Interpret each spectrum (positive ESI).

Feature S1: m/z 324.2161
324.219,204(C18H30NO4+ (precursor))  306.206,72(C18H28NO3+ (H2O lost))  278.211,221(C17H28NO2+ (CH2O2 lost))  260.201,172(C17H26NO+ (CH2O2 + H2O lost))  193.122,52(C12H17O2+)  175.112,291(C12H15O+)  151.111,339(C10H15O+)  149.096,91(C10H13O+)
147.116,325(C11H15+)  133.101,477(C10H13+)  132.102,611(C6H14NO2+)  131.085,70(C10H11+)  119.085,58(C9H11+)  105.070,196(C8H9+)  93.070,59(C7H9+)  91.054,86(C7H7+)
86.096,1000(C5H12N+)  79.054,51(C6H7+)
Annotation: Level 2: JA-L-Ile | C18H29NO4 | [M+H]+ | CCC=CCC1C(=O)CCC1CC(=O)NC(C(=O)O)C(C)CC Isomers are not excluded. (Organic acids and derivatives / Carboxylic acids and derivatives). Retention time: 3.3 min.

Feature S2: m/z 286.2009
286.201,342(C15H28NO4+ (precursor))  246.822,40  227.128,91(C12H19O4+ (C3H9N lost))  97.102,46(C7H13+)  91.913,55  85.029,1000(C4H5O2+)  60.081,98(C3H10N+)
Annotation: [M+H]+ of CAR 8:1, C15H27NO4 (rule-based lipid annotation). Double-bond position and branching are not determined. Retention time: 3.4 min.

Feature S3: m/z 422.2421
422.247,347(C25H32N3O3+ (precursor))  276.207,453(C16H26N3O+)  259.180,146(C16H23N2O+)  204.103,104  188.107,1000(C12H14NO+)  178.226,75  148.048,81  147.044,901(C9H7O2+)
131.049,169(C9H7O+)  110.957,79  107.077,60  72.081,362(C4H10N+)
Annotation: Ion C25H32N3O3+, likely [M+H]+ of C25H31N3O3; structure open. Retention time: 3.5 min.

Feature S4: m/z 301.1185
301.117,98(C16H17N2O4+ (precursor))  273.944,55  255.113,1000(C15H15N2O2+ (CH2O2 lost))  240.088,48  238.087,48(C15H12NO2+ (CH5NO2 lost))  227.118,184(C14H15N2O+ (C2H2O3 lost))  227.081,58(C13H11N2O2+ (C3H6O2 lost))  180.102,877(C10H14NO2+)
179.095,46  169.099,53  148.075,44(C9H10NO+)  132.081,47(C9H10N+)  122.060,255(C7H8NO+)
Annotation: Ion C16H17N2O4+, likely [M+H]+ of C16H16N2O4; structure open. Retention time: 3.5 min.

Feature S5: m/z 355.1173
355.118,1000(C20H19O6+ (precursor))  314.109,57  313.106,877(C18H17O5+ (C2H2O lost))  309.113,54(C19H17O4+ (CH2O2 lost))  281.081,254(C17H13O4+ (C3H6O2 lost))  271.096,273(C16H15O4+ (C4H4O2 lost))  253.086,82(C16H13O3+)
Annotation: Composition C20H19O6+; not identified further. Retention time: 3.6 min.

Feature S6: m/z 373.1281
356.121,87  355.118,1000(C20H19O6+ (H2O lost))  313.107,884(C18H17O5+ (C2H4O2 lost))  281.080,157(C17H13O4+ (C3H8O3 lost))  271.096,134(C16H15O4+)  193.122,190(C12H17O2+)  175.112,130(C12H15O+)  157.101,42(C12H13+)
147.117,208(C11H15+)  85.029,296(C4H5O2+)  60.081,138
Annotation: Composition C20H21O7+; not identified further. Retention time: 3.6 min.

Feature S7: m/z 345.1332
345.134,66(C19H21O6+ (precursor))  328.125,64  327.122,623(C19H19O5+ (H2O lost))  309.112,149(C19H17O4+ (2 H2O lost))  295.095,102  286.117,73  285.112,1000(C17H17O4+ (C2H4O2 lost))  277.085,91(C18H13O3+ (CH8O3 lost))
267.101,156(C17H15O3+ (C2H6O3 lost))  253.086,445(C16H13O3+ (C3H8O3 lost))  225.091,151(C15H13O2+)  221.060,169  203.070,179(C12H11O3+)  193.064,49(C14H9O+)  175.076,68(C11H11O2+)  161.060,256(C10H9O2+)
149.060,69(C9H9O2+)  137.060,219(C8H9O2+)
Annotation: Ion C19H21O6+, likely [M+H]+ of C19H20O6; structure open. Retention time: 3.7 min.

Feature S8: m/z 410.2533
410.254,635(C22H36NO6+ (precursor))  351.182,78(C19H27O6+ (C3H9N lost))  249.148,333(C15H21O3+)  221.153,44(C14H21O2+)  177.055,48(C10H9O3+)  163.076,119(C10H11O2+)  149.060,114(C9H9O2+)  144.102,51(C7H14NO2+)
123.044,331(C7H7O2+)  85.029,1000(C4H5O2+)  60.081,191(C3H10N+)
Annotation: [M+H]+ of CAR 15:4;O2, C22H35NO6 (rule-based lipid annotation). Only the carbons, unsaturation and extra oxygens of the chain are known. Retention time: 3.8 min.

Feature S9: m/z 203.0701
203.070,470(C12H11O3+ (precursor))  175.075,128(C11H11O2+ (CO lost))  161.060,1000(C10H9O2+ (C2H2O lost))  147.117,67  95.086,65
Annotation: Composition C12H11O3+; not identified further. Possibly an in-source product of S7. Retention time: 3.8 min.

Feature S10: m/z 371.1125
371.113,1000(C20H19O7+ (precursor))  356.092,32  328.094,32(C18H16O6+•)  325.107,29(C19H17O5+ (CH2O2 lost))  311.092,308(C18H15O5+ (C2H4O2 lost))  310.084,25  283.097,37(C17H15O4+ (C3H4O3 lost))  223.060,27(C11H11O5+)
203.070,83(C12H11O3+)  181.049,35(C9H9O4+)  106.049,19  62.916,19
Annotation: Composition C20H19O7+; not identified further. Retention time: 3.8 min.

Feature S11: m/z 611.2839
611.285,120(C33H40N4NaO6+ (precursor))  366.152,78  365.147,1000(C19H22N2NaO4+)  321.158,170(C18H22N2NaO2+)  313.152,74  202.084,140(C10H13NNaO2+)
Annotation: Ion C33H40N4NaO6+, likely [M+Na]+ of C33H40N4O6; structure open. Class: Tetrapyrroles and derivatives. Retention time: 3.9 min.
Structure candidates for C33H40N4O6 [M+Na]+, most likely first: C=CC1=C(C)C(Cc2[nH]c(Cc3[nH]c(CC4NC(=O)C(C)=C4C=C)c(C)c3CCC(=O)O)c(CCC(=O)O)c2C)NC1=O: 0.46; C=CC1=C(C)C(Cc2[nH]c(Cc3[nH]c(CC4NC(=O)C(C=C)=C4C)c(C)c3CCC(=O)O)c(CCC(=O)O)c2C)NC1=O (in silico): 0.04; none of these: 0.50

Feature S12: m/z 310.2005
310.201,288(C17H28NO4+ (precursor))  251.128,52(C14H19O4+ (C3H9N lost))  156.077,56  156.012,45  121.101,126(C9H13+)  93.070,52(C7H9+)  85.029,1000(C4H5O2+)
Annotation: [M+H]+ of CAR 10:3, C17H27NO4 (rule-based lipid annotation). Double-bond position and branching are not determined. Retention time: 3.9 min.

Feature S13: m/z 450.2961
450.298,1000(C24H40N3O5+ (precursor))  404.291,284(C23H38N3O3+ (CH2O2 lost))  156.077,521(C6H10N3O2+)  151.125,53  112.087,50(C5H10N3+)  110.071,753(C5H8N3+)  95.060,71(C5H7N2+)  91.912,60
87.956,44  73.890,42
Annotation: Ion C24H40N3O5+, likely [M+H]+ of C24H39N3O5; structure open. Class: Carboxylic acids and derivatives. Retention time: 3.9 min.

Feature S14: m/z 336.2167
336.217,345(C19H30NO4+ (precursor))  277.146,51  157.050,45(C7H9O4+)  147.117,253(C11H15+)  119.086,44(C9H11+)  105.070,57(C8H9+)  85.029,1000(C4H5O2+)
Annotation: Composition C19H30NO4+; not identified further. Class: Fatty Acyls. Retention time: 4.0 min.

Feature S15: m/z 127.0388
127.039,940(C6H7O3+ (precursor))  109.028,327(C6H5O2+ (H2O lost))  99.044,324(C5H7O2+ (CO lost))  97.028,98(C5H5O2+ (CH2O lost))  85.963,74  85.029,364(C4H5O2+ (C2H2O lost))  84.960,278  81.034,1000(C5H5O+ (CH2O2 lost))
71.050,253(C4H7O+ (C2O2 lost))  69.034,457(C4H5O+ (C2H2O2 lost))  67.018,446(C4H3O+ (C2H4O2 lost))  57.034,99(C3H5O+ (C3H2O2 lost))  55.018,53(C3H3O+ (C3H4O2 lost))  53.039,491(C4H5+ (C2H2O3 lost))  53.003,52(C3HO+ (C3H6O2 lost))
Annotation: Composition C6H7O3+; not identified further. Retention time: 4.0 min.

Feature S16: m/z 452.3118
452.312,1000(C24H42N3O5+ (precursor))  406.307,221(C23H40N3O3+ (CH2O2 lost))  156.077,329(C6H10N3O2+)  112.087,85(C5H10N3+)  110.071,859(C5H8N3+)  95.060,109(C5H7N2+)  83.061,61(C4H7N2+)
Annotation: Ion C24H42N3O5+, likely [M+H]+ of C24H41N3O5; structure open. Class: Carboxylic acids and derivatives. Retention time: 4.0 min.
Structure candidates for C24H41N3O5 [M+H]+, most likely first: O=C(O)CCCCCCCCCCCCCCCCC(=O)NC(Cc1cnc[nH]1)C(=O)O (in silico): 0.09; O=C(CCCCCCCC1OC1CCCCCCCCO)NC(Cc1cnc[nH]1)C(=O)O (in silico): 0.05; none of these: 0.86

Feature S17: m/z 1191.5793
548.713,77  247.080,88(C10H15O7+)  229.071,82(C10H13O6+)  216.145,68  187.060,537(C8H11O5+)  169.049,90(C8H9O4+)  149.132,68(C11H17+)  141.019,149(C6H5O4+)
140.042,59  127.039,783(C6H7O3+)  109.028,1000(C6H5O2+)  99.045,82(C5H7O2+)  97.029,113(C5H5O2+)  91.912,70  85.029,272(C4H5O2+)  81.034,137(C5H5O+)
Annotation: Composition C57H91O26+; not identified further. Class: Organooxygen compounds. Retention time: 4.1 min.

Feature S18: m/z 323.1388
280.304,65  278.155,54  163.039,1000(C9H7O3+)  161.108,69  145.029,71(C9H5O2+)  144.081,449(C10H10N+)  71.966,49  67.055,47(C5H7+)
Annotation: Ion C19H19N2O3+, likely [M+H]+ of C19H18N2O3; structure open. Class: Indoles and derivatives. Retention time: 4.1 min.
Structure candidates for C19H18N2O3 [M+H]+, most likely first: O=C(C=Cc1ccc(O)c(O)c1)NCCc1c[nH]c2ccccc12: 0.24; O=C(C=Cc1ccc(O)c(O)c1)NCCc1cc2ccccc2[nH]1: 0.08; none of these: 0.68

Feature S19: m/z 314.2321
314.232,412(C17H32NO4+ (precursor))  255.159,82(C14H23O4+ (C3H9N lost))  153.127,149(C10H17O+)  109.101,51(C8H13+)  85.029,1000(C4H5O2+)  81.070,52(C6H9+)  69.070,68(C5H9+)  60.081,111(C3H10N+)
Annotation: [M+H]+ of CAR 10:1, C17H31NO4 (rule-based lipid annotation). Retention time: 4.1 min.

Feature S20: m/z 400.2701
400.270,1000(C21H38NO6+ (precursor))  221.153,264(C14H21O2+)  203.143,278(C14H19O+)  185.133,126(C14H17+)  175.148,125(C13H19+)  161.133,46(C12H17+)  144.102,44(C7H14NO2+)  137.096,147(C9H13O+)
123.080,41(C8H11O+)  119.086,60(C9H11+)  111.081,53(C7H11O+)  105.070,47(C8H9+)  95.085,42(C7H11+)  93.070,56(C7H9+)  85.028,701(C4H5O2+)  83.086,60(C6H11+)
81.070,54(C6H9+)  60.081,258(C3H10N+)
Annotation: [M+H]+ of CAR 14:2;O2, C21H37NO6 (rule-based lipid annotation). Retention time: 4.2 min.

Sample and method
Sample origin: Mus musculus
Instrument: Q Exactive
Study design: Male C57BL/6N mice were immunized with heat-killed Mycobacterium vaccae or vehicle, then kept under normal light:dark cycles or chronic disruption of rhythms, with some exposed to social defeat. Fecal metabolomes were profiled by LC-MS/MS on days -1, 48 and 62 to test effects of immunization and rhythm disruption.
Time: day 62
Strain: C57BL/6N
Social defeat: SHC
Setting: normal light:dark cycle
Material: feces
Latitude and longitude as deposited: 40.10 N, 107.25 W
Method: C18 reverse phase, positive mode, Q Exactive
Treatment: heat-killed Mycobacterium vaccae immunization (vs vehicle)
Dataset: ONR Primary - Stool
Keywords: GNPS, stool, sleep, metabolomics
Repository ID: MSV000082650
